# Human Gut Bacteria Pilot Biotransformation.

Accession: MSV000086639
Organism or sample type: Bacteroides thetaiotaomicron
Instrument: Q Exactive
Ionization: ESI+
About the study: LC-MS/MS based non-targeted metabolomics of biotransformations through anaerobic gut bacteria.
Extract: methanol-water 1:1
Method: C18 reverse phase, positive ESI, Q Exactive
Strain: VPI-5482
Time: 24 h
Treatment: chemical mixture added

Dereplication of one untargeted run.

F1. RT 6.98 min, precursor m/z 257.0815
95.0499 / 18 (C6H7O+ (C9H6O3 lost)) | 107.0498 / 22 (C7H7O+ (C8H6O3 lost)) | 121.0655 / 2 (C8H9O+ (C7H4O3 lost)) | 123.0446 / 100 (C7H7O2+ (C8H6O2 lost)) | 134.9572 / 3 | 135.0445 / 14 (C8H7O2+ (C7H6O2 lost)) | 137.0239 / 8 (C7H5O3+ (C8H8O lost)) | 163.0394 / 46 (C9H7O3+ (C6H6O lost)) | 168.0784 / 2 | 178.9467 / 3 | 229.0870 / 3 (C14H13O3+ (CO lost)) | 257.0814 / 56 (precursor)
Interpretation: Dihydrodaidzein, C15H12O4, [M+H]+, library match (level 2). SMILES O=C1c2ccc(O)cc2OCC1c1ccc(O)cc1. Compound class: Isoflavonoids.

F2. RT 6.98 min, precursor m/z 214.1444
58.0660 / 3 | 69.0709 / 3 | 86.0974 / 11 (C5H12N+ (C6H8O3 lost)) | 96.0815 / 5 (C6H10N+ (C5H10O3 lost)) | 100.0765 / 14 (C5H10NO+ (C6H10O2 lost)) | 110.0971 / 8 (C7H12N+ (C4H8O3 lost)) | 115.0759 / 5 (C6H11O2+ (C5H9NO lost)) | 126.1282 / 27 (C8H16N+ (C3H4O3 lost)) | 150.1285 / 5 (C10H16N+ (CH2O2 + H2O lost)) | 168.1388 / 100 (C10H18NO+ (CH2O2 lost)) | 172.1339 / 20 (C9H18NO2+ (C2H2O lost)) | 214.1445 / 73 (precursor)
Interpretation: C11H20NO3+; most likely C11H19NO3 as [M+H]+. No structure assigned. Class: Carboxylic acids and derivatives.
Possible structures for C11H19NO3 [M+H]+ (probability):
  4-methyl-2-[[(Z)-4-oxopent-2-en-2-yl]amino]pentanoic acid, CC(=O)C=C(C)NC(CC(C)C)C(=O)O 30%
  CCC(C)C(NC(C)=CC(C)=O)C(=O)O (in silico) 3%
  not listed 67%

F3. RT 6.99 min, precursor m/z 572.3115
62.0346 / 3 | 70.0660 / 100 (C4H8N+) | 84.0817 / 3 | 86.0972 / 5 (C5H12N+) | 116.0714 / 5 (C5H10NO2+) | 129.1029 / 5 (C6H13N2O+) | 135.9086 / 3 | 150.9060 / 3 | 197.0924 / 14 (C9H13N2O3+) | 217.1347 / 9 (C13H17N2O+) | 229.1555 / 47 (C11H21N2O3+) | 266.1968 / 3 | 267.2477 / 3 | 316.1685 / 5
Interpretation: C29H42N5O7+; most likely C29H41N5O7 as [M+H]+. No structure assigned.

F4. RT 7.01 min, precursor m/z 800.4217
70.0660 / 100 (C4H8N+) | 72.0819 / 4 | 120.0820 / 7 (C8H10N+) | 141.1030 / 4 | 169.0981 / 5 (C8H13N2O2+) | 183.1140 / 4 (C9H15N2O2+) | 199.1081 / 23 (C9H15N2O3+) | 213.1241 / 5 (C10H17N2O3+) | 217.1340 / 23 (C13H17N2O+) | 227.1035 / 32 (C10H15N2O4+) | 229.1185 / 12 (C10H17N2O4+) | 245.1296 / 9 (C14H17N2O2+) | 310.1795 / 4 (C16H20N7+) | 344.1834 / 39
Interpretation: Ion formula C39H58N7O11+; adduct and structure open.

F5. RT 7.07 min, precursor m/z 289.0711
79.0220 / 8 | 86.0973 / 3 | 111.0081 / 3 (C5H3O3+ (C10H10O3 lost)) | 135.0442 / 3 (C8H7O2+ (C7H6O4 lost)) | 145.0286 / 10 (C9H5O2+ (C6H8O4 lost)) | 153.0187 / 75 (C7H5O4+ (C8H8O2 lost)) | 163.0395 / 79 (C9H7O3+ (C6H6O3 lost)) | 171.0288 / 4 (C7H7O5+ (C8H6O lost)) | 175.0872 / 3 | 179.0344 / 9 (C9H7O4+ (C6H6O2 lost)) | 187.0381 / 3 | 211.1445 / 20 | 271.0605 / 3 (C15H11O5+ (H2O lost)) | 289.0714 / 100 (precursor)
Interpretation: [M+H]+ of Eriodictyol (C15H12O6); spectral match. O=C1CC(c2ccc(O)c(O)c2)Oc2cc(O)cc(O)c21 Alternative with the same formula: O=C1c2cc(O)cc(O)c2OCC1c1ccc(O)c(O)c1. (Flavonoids)

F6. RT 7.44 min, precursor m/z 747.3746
70.0660 / 100 (C4H8N+) | 72.0817 / 6 (C4H10N+) | 84.9758 / 3 | 86.0972 / 35 (C5H12N+) | 91.8853 / 4 | 116.0713 / 12 (C5H10NO2+) | 136.0759 / 7 (C8H10NO+) | 171.9575 / 4 | 200.1399 / 7 (C9H18N3O2+) | 233.1291 / 58 (C13H17N2O2+) | 261.1244 / 23 (C14H17N2O3+) | 316.0126 / 3 | 376.1871 / 6 (C19H26N3O5+)
Interpretation: Ion formula C39H51N6O9+; adduct and structure open. Class: Polypeptides.

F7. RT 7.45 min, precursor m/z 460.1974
84.0451 / 4 (C4H6NO+) | 86.0973 / 21 (C5H12N+) | 91.8850 / 5 | 107.0497 / 84 (C7H7O+) | 112.1128 / 43 (C7H14N+) | 130.1232 / 11 (C7H16NO+) | 132.1023 / 6 (C6H14NO2+) | 158.1180 / 100 (C8H16NO2+) | 186.1124 / 5 (C9H16NO3+) | 223.0606 / 36 (C11H11O5+) | 329.1038 / 13 (C18H17O6+ (C6H13NO2 lost)) | 405.3123 / 4 | 442.1873 / 14 (C24H28NO7+ (H2O lost)) | 460.1973 / 13 (precursor)
Interpretation: Ion formula C24H30NO8+; adduct and structure open.

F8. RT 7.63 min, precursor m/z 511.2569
70.0660 / 27 (C4H8N+) | 70.9581 / 2 | 116.0712 / 6 (C5H10NO2+) | 130.0656 / 9 (C9H8N+) | 217.7675 / 3 | 217.7888 / 3 | 227.1185 / 65 (C14H15N2O+) | 229.1550 / 13 (C11H21N2O3+) | 255.1134 / 100 (C15H15N2O2+) | 283.1078 / 23 (C16H15N2O3+) | 304.1774 / 3 | 385.8685 / 3
Interpretation: C27H35N4O6+; most likely C27H34N4O6 as [M+H]+. No structure assigned.

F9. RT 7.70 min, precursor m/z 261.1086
70.0660 / 13 (C4H8N+ (C6H9NO6 lost)) | 71.9888 / 2 | 79.0221 / 3 | 86.0611 / 6 (C4H8NO+ (C6H9NO5 lost)) | 86.0973 / 10 (C5H12N+ (C5H5NO6 lost)) | 107.0499 / 2 (C7H7O+ (C3H10N2O5 lost)) | 114.0555 / 2 (C5H8NO2+ (C5H9NO4 lost)) | 120.0814 / 18 (C8H10N+ (C2H7NO6 lost)) | 136.0760 / 13 (C8H10NO+ (C2H7NO5 lost)) | 155.0818 / 2 (C7H11N2O2+ (C3H6O4 lost)) | 178.9471 / 2 | 193.9702 / 2 | 233.1289 / 2 | 261.1086 / 100 (precursor)
Interpretation: C10H17N2O6+ fits the precursor and fragments; [M+H]+ of C10H16N2O6. Structure not assigned.

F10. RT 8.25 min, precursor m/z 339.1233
119.0497 / 4 (C8H7O+) | 131.0494 / 11 (C9H7O+) | 145.0287 / 31 (C9H5O2+ (C11H14O3 lost)) | 147.0445 / 97 (C9H7O2+ coumaroyl acylium) | 151.0397 / 4 (C8H7O3+ (C12H12O2 lost)) | 151.0760 / 10 (C9H11O2+ (C11H8O3 lost)) | 161.0605 / 6 (C10H9O2+ (C10H10O3 lost)) | 175.0760 / 4 (C11H11O2+ (C9H8O3 lost)) | 177.0552 / 100 (C10H9O3+ feruloyl acylium) | 195.0805 / 4 (C14H11O+ (C6H8O4 lost)) | 223.0764 / 22 (C15H11O2+ (C5H8O3 lost)) | 245.0812 / 5 | 255.1020 / 62 (C16H15O3+ (C4H4O2 lost)) | 339.1231 / 18 (precursor)
Interpretation: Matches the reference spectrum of Demethoxycurcumin. Formula C20H18O5, ion [M+H]+, structure COc1cc(C=CC(=O)CC(=O)C=Cc2ccc(O)cc2)ccc1O. (Phenylpropanoids and polyketides / Diarylheptanoids)

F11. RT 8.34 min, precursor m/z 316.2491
57.0708 / 8 (C4H9+) | 71.0864 / 9 (C5H11+) | 88.0401 / 39 (C3H6NO2+) | 98.0971 / 4 (C6H12N+) | 140.1073 / 13 (C8H14NO+ (C9H20O3 lost)) | 144.1024 / 23 (C7H14NO2+ (C10H20O2 lost)) | 158.1180 / 100 (C8H16NO2+ (C9H18O2 lost)) | 204.1236 / 51 (C9H18NO4+ (C8H16 lost)) | 270.2435 / 24 (C16H32NO2+ (CH2O2 lost)) | 316.2490 / 31 (precursor)
Interpretation: Ion formula C17H34NO4+; adduct and structure open. Class: Carboxylic acids and derivatives.

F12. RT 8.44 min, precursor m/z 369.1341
107.0498 / 95 (C7H7O+) | 120.0811 / 5 | 131.0490 / 4 | 145.0286 / 21 (C9H5O2+) | 161.0600 / 9 (C10H9O2+) | 175.0765 / 11 (C11H11O2+ (C10H10O4 lost)) | 177.0551 / 100 (C10H9O3+ (C11H12O3 lost)) | 203.0706 / 34 (C12H11O3+ (C9H10O3 lost)) | 221.0816 / 20 (C12H13O4+ (C9H8O2 lost)) | 245.0814 / 19 (C14H13O4+ (C7H8O2 lost)) | 253.0863 / 4 (C16H13O3+ (C5H8O3 lost)) | 263.0916 / 20 (C14H15O5+ (C7H6O lost)) | 285.1124 / 9 (C17H17O4+ (C4H4O2 lost)) | 369.1351 / 11 (precursor)
Interpretation: Ion formula C21H21O6+; adduct and structure open.

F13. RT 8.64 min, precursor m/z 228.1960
55.0552 / 20 (C4H7+ (C9H19NO2 lost)) | 67.0551 / 31 (C5H7+ (C8H19NO2 lost)) | 69.0708 / 24 (C5H9+ (C8H17NO2 lost)) | 81.0707 / 53 (C6H9+ (C7H17NO2 lost)) | 83.0863 / 39 (C6H11+ (C7H15NO2 lost)) | 93.0706 / 13 (C7H9+ (C6H17NO2 lost)) | 95.0863 / 100 (C7H11+ (C6H15NO2 lost)) | 97.1018 / 27 (C7H13+ (C6H13NO2 lost)) | 109.1019 / 70 (C8H13+ (C5H13NO2 lost)) | 119.0859 / 17 (C9H11+ (C4H15NO2 lost)) | 133.1014 / 24 (C10H13+ (C3H13NO2 lost)) | 175.1486 / 68 (C13H19+ (2 H2O + NH3 lost)) | 193.1593 / 27 (C13H21O+ (H2O + NH3 lost)) | 228.1968 / 15 (precursor)
Interpretation: Ion formula C13H26NO2+; adduct and structure open. Class: Fatty Acyls.

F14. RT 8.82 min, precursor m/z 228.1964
55.0552 / 17 (C4H7+ (C9H19NO2 lost)) | 67.0551 / 29 (C5H7+ (C8H19NO2 lost)) | 69.0707 / 18 (C5H9+ (C8H17NO2 lost)) | 81.0707 / 44 (C6H9+ (C7H17NO2 lost)) | 83.0863 / 36 (C6H11+ (C7H15NO2 lost)) | 93.0708 / 14 (C7H9+ (C6H17NO2 lost)) | 95.0863 / 100 (C7H11+ (C6H15NO2 lost)) | 97.1019 / 28 (C7H13+ (C6H13NO2 lost)) | 109.1018 / 59 (C8H13+ (C5H13NO2 lost)) | 119.0861 / 18 (C9H11+ (C4H15NO2 lost)) | 133.1016 / 23 (C10H13+ (C3H13NO2 lost)) | 175.1487 / 71 (C13H19+ (2 H2O + NH3 lost)) | 193.1592 / 26 (C13H21O+ (H2O + NH3 lost)) | 228.1966 / 12 (precursor)
Interpretation: Ion formula C13H26NO2+; adduct and structure open. Class: Fatty Acyls.

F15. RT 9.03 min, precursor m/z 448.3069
76.0402 / 100 (C2H6NO2+) | 85.0657 / 11 (C5H9O+) | 93.0705 / 11 (C7H9+) | 135.1160 / 12 | 159.1174 / 19 (C12H15+) | 161.1336 / 15 (C12H17+) | 188.1440 / 19 (C13H18N+) | 199.1495 / 12 (C15H19+) | 237.1654 / 10 (C18H21+) | 319.2438 / 28 (C24H31+ (C2H11NO5 lost)) | 337.2534 / 49 (C24H33O+ (C2H9NO4 lost)) | 355.2643 / 66 (C24H35O2+ (C2H7NO3 lost)) | 412.2843 / 16 | 430.2959 / 40 (C26H40NO4+ (H2O lost))
Interpretation: Ion formula C26H42NO5+; adduct and structure open. Class: Steroids and steroid derivatives.

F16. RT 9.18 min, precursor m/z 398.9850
153.0186 / 7 (C7H5O4+) | 166.0083 / 3 | 285.0403 / 5 (C15H9O6+ (H2O3S2 lost)) | 286.0485 / 12 (C15H10O6+•) | 289.0174 / 12 (C14H9O5S+ (CH2O4S lost)) | 309.8121 / 2 | 317.0119 / 8 (C15H9O6S+ (H2O3S lost)) | 318.0188 / 4 | 319.0277 / 100 (C15H11O6S+ (SO3 lost)) | 319.0654 / 5 | 324.2096 / 2
Interpretation: C15H11O9S2+; most likely C15H10O9S2 as [M+H]+. No structure assigned.
Possible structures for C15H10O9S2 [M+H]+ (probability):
  O=c1cc(-c2ccc(O)c(O)c2SS(=O)(=O)O)oc2cc(O)cc(O)c12 (in silico) 13%
  not listed 87%

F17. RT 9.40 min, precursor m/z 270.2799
55.0552 / 4 (C4H7+) | 60.0453 / 16 (C2H6NO+) | 67.0553 / 6 (C5H7+) | 69.0708 / 5 (C5H9+) | 81.0706 / 9 (C6H9+ (C11H27NO lost)) | 83.0863 / 6 (C6H11+ (C11H25NO lost)) | 95.0863 / 12 (C7H11+ (C10H25NO lost)) | 97.1021 / 4 (C7H13+ (C10H23NO lost)) | 109.1018 / 4 (C8H13+ (C9H23NO lost)) | 214.0564 / 4 | 229.0797 / 18 | 240.2693 / 23 (C16H34N+ (CH2O lost)) | 252.2691 / 5 (C17H34N+ (H2O lost)) | 270.2797 / 100 (precursor)
Interpretation: Ion formula C17H36NO+; adduct and structure open.
Possible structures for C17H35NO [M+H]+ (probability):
  2-aminoheptadec-3-en-1-ol, CCCCCCCCCCCCCC=CC(N)CO 26%
  not listed 74%

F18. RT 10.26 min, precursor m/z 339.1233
119.0496 / 6 (C8H7O+) | 131.0496 / 15 (C9H7O+) | 145.0289 / 23 (C9H5O2+ (C11H14O3 lost)) | 147.0445 / 100 (C9H7O2+ coumaroyl acylium) | 151.0394 / 7 (C8H7O3+ (C12H12O2 lost)) | 151.0757 / 8 (C9H11O2+ (C11H8O3 lost)) | 161.0601 / 6 (C10H9O2+ (C10H10O3 lost)) | 175.0757 / 7 (C11H11O2+ (C9H8O3 lost)) | 177.0551 / 77 (C10H9O3+ feruloyl acylium) | 195.0808 / 5 (C14H11O+ (C6H8O4 lost)) | 223.0759 / 27 (C15H11O2+ (C5H8O3 lost)) | 245.0813 / 5 | 255.1022 / 66 (C16H15O3+ (C4H4O2 lost)) | 339.1230 / 11 (precursor)
Interpretation: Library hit: Demethoxycurcumin; C20H18O5; [M+H]+; c1(C=CC(=O)CC(=O)C=Cc2ccc(O)cc2)ccc(O)c(OC)c1. Class: Phenylpropanoids and polyketides / Diarylheptanoids.

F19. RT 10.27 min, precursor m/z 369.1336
145.0288 / 33 (C9H5O2+) | 151.0394 / 5 (C8H7O3+) | 151.0757 / 8 (C9H11O2+) | 161.0604 / 17 (C10H9O2+) | 175.0757 / 14 (C11H11O2+ (C10H10O4 lost)) | 177.0551 / 100 (C10H9O3+ (C11H12O3 lost)) | 219.0656 / 4 (C12H11O4+ (C9H10O2 lost)) | 225.0913 / 3 (C15H13O2+ (C6H8O4 lost)) | 245.0815 / 4 (C14H13O4+ (C7H8O2 lost)) | 253.0631 / 3 | 253.0854 / 11 | 256.2289 / 5 | 285.1133 / 29 (C17H17O4+ (C4H4O2 lost)) | 369.1342 / 5 (precursor)
Interpretation: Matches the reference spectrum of curcumin. Formula C21H20O6, ion [M+H]+, structure COc1cc(C=CC(=O)CC(=O)C=Cc2ccc(O)c(OC)c2)ccc1O. The isomer COc1cc(C=CC(=O)C=C(O)C=Cc2ccc(O)c(OC)c2)ccc1O fits about as well. Compound class: Phenylpropanoids and polyketides > Diarylheptanoids.

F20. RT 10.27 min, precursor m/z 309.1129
79.0221 / 3 | 101.0038 / 3 | 107.0499 / 5 (C7H7O+) | 119.0497 / 4 (C8H7O+ (C11H10O3 lost)) | 121.0647 / 6 (C8H9O+ (C11H8O3 lost)) | 131.0497 / 12 (C9H7O+ (C10H10O3 lost)) | 147.0445 / 100 (C9H7O2+ coumaroyl acylium) | 152.9452 / 10 | 170.9564 / 13 | 188.9664 / 3 | 189.0551 / 4 (C11H9O3+ (C8H8O lost)) | 225.0915 / 51 (C15H13O2+ (C4H4O2 lost)) | 230.9594 / 6 | 309.1124 / 12 (precursor)
Interpretation: Neutral formula C19H16O4 ([M+H]+); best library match Bisdemethoxycurcumin, SMILES O=C(C=Cc1ccc(O)cc1)CC(=O)C=Cc1ccc(O)cc1. Class: Diarylheptanoids.

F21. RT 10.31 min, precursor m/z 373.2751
81.0706 / 10 (C6H9+) | 93.0707 / 7 (C7H9+) | 95.0862 / 11 (C7H11+) | 121.1013 / 8 (C9H13+) | 135.1171 / 8 (C10H15+) | 147.0440 / 5 (C9H7O2+) | 157.1013 / 5 (C12H13+) | 159.1172 / 14 (C12H15+) | 175.1128 / 6 (C12H15O+ (C12H22O2 lost)) | 175.1492 / 5 (C13H19+ (C11H18O3 lost)) | 177.1278 / 6 (C12H17O+ (C12H20O2 lost)) | 337.2543 / 8 (C24H33O+ (2 H2O lost)) | 355.2640 / 8 (C24H35O2+ (H2O lost)) | 373.2744 / 100 (precursor)
Interpretation: Ion formula C24H37O3+; adduct and structure open. Class: Steroids and steroid derivatives.

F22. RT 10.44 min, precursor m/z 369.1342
136.0524 / 4 | 137.0602 / 4 (C8H9O2+) | 145.0288 / 27 (C9H5O2+) | 151.0394 / 6 (C8H7O3+) | 151.0757 / 12 (C9H11O2+) | 161.0601 / 22 (C10H9O2+) | 175.0759 / 15 (C11H11O2+ (C10H10O4 lost)) | 177.0551 / 100 (C10H9O3+ (C11H12O3 lost)) | 219.0656 / 5 (C12H11O4+ (C9H10O2 lost)) | 225.0915 / 4 (C15H13O2+ (C6H8O4 lost)) | 245.0814 / 8 (C14H13O4+ (C7H8O2 lost)) | 253.0865 / 14 (C16H13O3+ (C5H8O3 lost)) | 285.1127 / 39 (C17H17O4+ (C4H4O2 lost)) | 369.1346 / 6 (precursor)
Interpretation: [M+H]+, C21H20O6, C(=O)(C=Cc1ccc(O)c(OC)c1)CC(=O)C=Cc1ccc(O)c(OC)c1, curcumin [level 2] Could also be COc1cc(C=CC(=O)C=C(O)C=Cc2ccc(O)c(OC)c2)ccc1O. Compound class: Diarylheptanoids.

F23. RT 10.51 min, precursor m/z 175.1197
60.0566 / 80 | 70.0660 / 100 (C4H8N+ (C2H7N3O2 lost)) | 72.0816 / 18 (C4H10N+ (C2H5N3O2 lost)) | 84.0815 / 2 | 112.0763 / 5 | 112.0875 / 8 (C5H10N3+ (CH5NO2 lost)) | 115.0869 / 3 (C5H11N2O+ (CH4N2O lost)) | 116.0712 / 72 (C5H10NO2+ (CH5N3 lost)) | 129.1027 / 5 | 130.0980 / 27 (C5H12N3O+ (CH3NO lost)) | 157.1086 / 5 (C6H13N4O+ (H2O lost)) | 158.0928 / 25 (C6H12N3O2+ (NH3 lost)) | 175.1195 / 95 (precursor)
Interpretation: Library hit: Arginine; C6H14N4O2; [M+H]+; N=C(N)NCCCC(N)C(=O)O. (Organic acids and derivatives / Carboxylic acids and derivatives)

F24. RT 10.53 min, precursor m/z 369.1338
137.0605 / 3 (C8H9O2+) | 145.0288 / 30 (C9H5O2+) | 151.0396 / 7 (C8H7O3+) | 151.0756 / 10 (C9H11O2+) | 161.0600 / 22 (C10H9O2+) | 175.0758 / 14 (C11H11O2+ (C10H10O4 lost)) | 177.0550 / 100 (C10H9O3+ (C11H12O3 lost)) | 213.0558 / 3 (C13H9O3+ (C8H12O3 lost)) | 219.0658 / 5 (C12H11O4+ (C9H10O2 lost)) | 225.0925 / 3 (C15H13O2+ (C6H8O4 lost)) | 245.0820 / 7 (C14H13O4+ (C7H8O2 lost)) | 253.0865 / 17 (C16H13O3+ (C5H8O3 lost)) | 285.1128 / 38 (C17H17O4+ (C4H4O2 lost)) | 369.1328 / 7 (precursor)
Interpretation: C21H20O6, seen as [M+H]+. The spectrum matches curcumin, COc1cc(C=CC(=O)CC(=O)C=Cc2ccc(O)c(OC)c2)ccc1O (MSI level 2). The spectrum does not separate it from COc1cc(C=CC(=O)C=C(O)C=Cc2ccc(O)c(OC)c2)ccc1O. (Phenylpropanoids and polyketides > Diarylheptanoids)

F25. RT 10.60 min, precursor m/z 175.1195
60.0566 / 72 | 70.0660 / 100 (C4H8N+ (C2H7N3O2 lost)) | 72.0817 / 18 (C4H10N+ (C2H5N3O2 lost)) | 86.0970 / 2 | 112.0764 / 4 | 112.0876 / 8 (C5H10N3+ (CH5NO2 lost)) | 115.0872 / 3 (C5H11N2O+ (CH4N2O lost)) | 116.0712 / 61 (C5H10NO2+ (CH5N3 lost)) | 118.0865 / 2 | 129.1026 / 3 | 130.0979 / 25 (C5H12N3O+ (CH3NO lost)) | 157.1090 / 5 (C6H13N4O+ (H2O lost)) | 158.0928 / 23 (C6H12N3O2+ (NH3 lost)) | 175.1196 / 90 (precursor)
Interpretation: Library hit: Arginine; C6H14N4O2; [M+H]+; N=C(N)NCCCC(N)C(=O)O. Belongs to Carboxylic acids and derivatives.

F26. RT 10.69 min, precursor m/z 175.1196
60.0566 / 70 | 70.0660 / 100 (C4H8N+ (C2H7N3O2 lost)) | 72.0816 / 18 (C4H10N+ (C2H5N3O2 lost)) | 112.0764 / 4 | 112.0877 / 7 (C5H10N3+ (CH5NO2 lost)) | 115.0874 / 2 (C5H11N2O+ (CH4N2O lost)) | 116.0712 / 71 (C5H10NO2+ (CH5N3 lost)) | 118.0871 / 3 | 129.1027 / 5 | 130.0979 / 26 (C5H12N3O+ (CH3NO lost)) | 157.1087 / 6 (C6H13N4O+ (H2O lost)) | 158.0928 / 27 (C6H12N3O2+ (NH3 lost)) | 175.1196 / 94 (precursor)
Interpretation: Level 2: Arginine | C6H14N4O2 | [M+H]+ | C(N)(CCCNC(=N)N)C(=O)O. (Organic acids and derivatives / Carboxylic acids and derivatives)

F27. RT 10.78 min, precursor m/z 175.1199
60.0566 / 65 | 69.0709 / 5 | 70.0660 / 100 (C4H8N+ (C2H7N3O2 lost)) | 72.0817 / 21 (C4H10N+ (C2H5N3O2 lost)) | 97.1020 / 11 | 111.1174 / 4 | 112.0758 / 3 | 112.0874 / 7 (C5H10N3+ (CH5NO2 lost)) | 116.0712 / 73 (C5H10NO2+ (CH5N3 lost)) | 129.1026 / 3 | 130.0980 / 26 (C5H12N3O+ (CH3NO lost)) | 157.1093 / 5 (C6H13N4O+ (H2O lost)) | 158.0929 / 23 (C6H12N3O2+ (NH3 lost)) | 175.1197 / 89 (precursor)
Interpretation: Putatively Arginine (C6H14N4O2, [M+H]+): N=C(N)NCCCC(N)C(=O)O. Compound class: Carboxylic acids and derivatives.

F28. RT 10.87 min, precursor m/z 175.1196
60.0566 / 76 | 70.0660 / 100 (C4H8N+ (C2H7N3O2 lost)) | 72.0816 / 16 (C4H10N+ (C2H5N3O2 lost)) | 112.0763 / 3 | 112.0875 / 7 (C5H10N3+ (CH5NO2 lost)) | 114.1032 / 2 (C5H12N3+ (CH3NO2 lost)) | 115.0874 / 2 (C5H11N2O+ (CH4N2O lost)) | 116.0712 / 68 (C5H10NO2+ (CH5N3 lost)) | 118.0868 / 3 | 129.1027 / 4 | 130.0980 / 23 (C5H12N3O+ (CH3NO lost)) | 157.1091 / 5 (C6H13N4O+ (H2O lost)) | 158.0928 / 23 (C6H12N3O2+ (NH3 lost)) | 175.1195 / 99 (precursor)
Interpretation: C6H14N4O2, seen as [M+H]+. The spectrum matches Arginine, C(N)(CCCNC(=N)N)C(=O)O (MSI level 2). Class: Carboxylic acids and derivatives.

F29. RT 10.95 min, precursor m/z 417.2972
57.0710 / 4 (C4H9+) | 60.0456 / 13 (C2H6NO+) | 83.0864 / 4 | 88.0405 / 5 (C3H6NO2+) | 106.0505 / 50 (C3H8NO3+) | 116.0352 / 13 (C4H6NO3+) | 145.0612 / 100 (C5H9N2O3+) | 163.0723 / 9 (C5H11N2O4+) | 237.2223 / 22 (C16H29O+ (C5H12N2O5 lost)) | 266.2497 / 11 (C17H32NO+ (C4H9NO5 lost)) | 284.2609 / 13 | 312.2541 / 33 (C18H34NO3+ (C3H7NO3 lost)) | 381.2759 / 9 (C21H37N2O4+ (2 H2O lost)) | 399.2873 / 15 (C21H39N2O5+ (H2O lost))
Interpretation: C21H41N2O6+; most likely C21H40N2O6 as [M+H]+. No structure assigned. Class: Carboxylic acids and derivatives.
Possible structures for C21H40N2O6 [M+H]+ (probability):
  CCCCCCCCCCCCCC(O)CC(=O)NCC(=O)NC(CO)C(=O)O (in silico) 15%
  CC(C)CCCCCCCCCCC(O)CC(=O)NCC(=O)NC(CO)C(=O)O (in silico) 6%
  not listed 79%

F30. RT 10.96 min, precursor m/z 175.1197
60.0566 / 75 | 70.0660 / 99 (C4H8N+ (C2H7N3O2 lost)) | 72.0816 / 18 (C4H10N+ (C2H5N3O2 lost)) | 112.0762 / 3 | 112.0874 / 10 (C5H10N3+ (CH5NO2 lost)) | 116.0712 / 75 (C5H10NO2+ (CH5N3 lost)) | 118.0872 / 4 | 129.1027 / 3 | 130.0979 / 29 (C5H12N3O+ (CH3NO lost)) | 157.1091 / 6 (C6H13N4O+ (H2O lost)) | 158.0929 / 26 (C6H12N3O2+ (NH3 lost)) | 175.1195 / 100 (precursor)
Interpretation: Neutral formula C6H14N4O2 ([M+H]+); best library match Arginine, SMILES N=C(N)NCCCC(N)C(=O)O. Regioisomers cannot be ruled out by MS2. Compound class: Carboxylic acids and derivatives.

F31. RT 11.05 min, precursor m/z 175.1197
60.0566 / 71 | 70.0660 / 100 (C4H8N+ (C2H7N3O2 lost)) | 72.0817 / 16 (C4H10N+ (C2H5N3O2 lost)) | 112.0761 / 3 | 112.0876 / 8 (C5H10N3+ (CH5NO2 lost)) | 116.0712 / 60 (C5H10NO2+ (CH5N3 lost)) | 129.1028 / 3 | 130.0980 / 28 (C5H12N3O+ (CH3NO lost)) | 157.1089 / 4 (C6H13N4O+ (H2O lost)) | 158.0930 / 23 (C6H12N3O2+ (NH3 lost)) | 175.1196 / 87 (precursor)
Interpretation: Neutral formula C6H14N4O2 ([M+H]+); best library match Arginine, SMILES O=C(O)C(N)CCCNC(=N)N. Belongs to Carboxylic acids and derivatives.

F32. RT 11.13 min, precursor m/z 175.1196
60.0566 / 73 | 70.0660 / 100 (C4H8N+ (C2H7N3O2 lost)) | 72.0817 / 15 (C4H10N+ (C2H5N3O2 lost)) | 112.0763 / 2 | 112.0874 / 9 (C5H10N3+ (CH5NO2 lost)) | 114.1032 / 2 (C5H12N3+ (CH3NO2 lost)) | 116.0712 / 71 (C5H10NO2+ (CH5N3 lost)) | 118.0869 / 3 | 129.1029 / 3 | 130.0979 / 24 (C5H12N3O+ (CH3NO lost)) | 157.1094 / 5 (C6H13N4O+ (H2O lost)) | 158.0930 / 24 (C6H12N3O2+ (NH3 lost)) | 175.1195 / 96 (precursor)
Interpretation: Neutral formula C6H14N4O2 ([M+H]+); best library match Arginine, SMILES N=C(N)NCCCC(N)C(=O)O. (Carboxylic acids and derivatives)

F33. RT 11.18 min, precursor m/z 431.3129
60.0453 / 17 (C2H6NO+) | 90.9775 / 12 | 106.0505 / 56 (C3H8NO3+) | 116.0346 / 17 (C4H6NO3+) | 145.0611 / 100 (C5H9N2O3+) | 158.9643 / 10 | 163.0708 / 10 | 226.9513 / 11 | 251.2379 / 11 (C17H31O+ (C5H12N2O5 lost)) | 280.2646 / 14 (C18H34NO+ (C4H9NO5 lost)) | 298.2741 / 13 (C18H36NO2+ (C4H7NO4 lost)) | 326.2697 / 32 (C19H36NO3+ (C3H7NO3 lost)) | 395.2914 / 12 (C22H39N2O4+ (2 H2O lost)) | 413.2991 / 21
Interpretation: C22H43N2O6+; most likely C22H42N2O6 as [M+H]+. No structure assigned. Class: Carboxylic acids and derivatives.
Possible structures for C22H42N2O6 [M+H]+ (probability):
  N-3-hydroxy-13-methyl-hexadecanoyl glycyl-serine, CC(C)CCCCCCCCCCCC(O)CC(=O)NCC(=O)NC(CO)C(=O)O 30%
  CCCCCCCCCCCCCCC(O)CC(=O)NCC(=O)NC(CO)C(=O)O (in silico) 3%
  CCCC(C)CCCCCCCCCC(O)CC(=O)NCC(=O)NC(CO)C(=O)O 3%
  not listed 64%
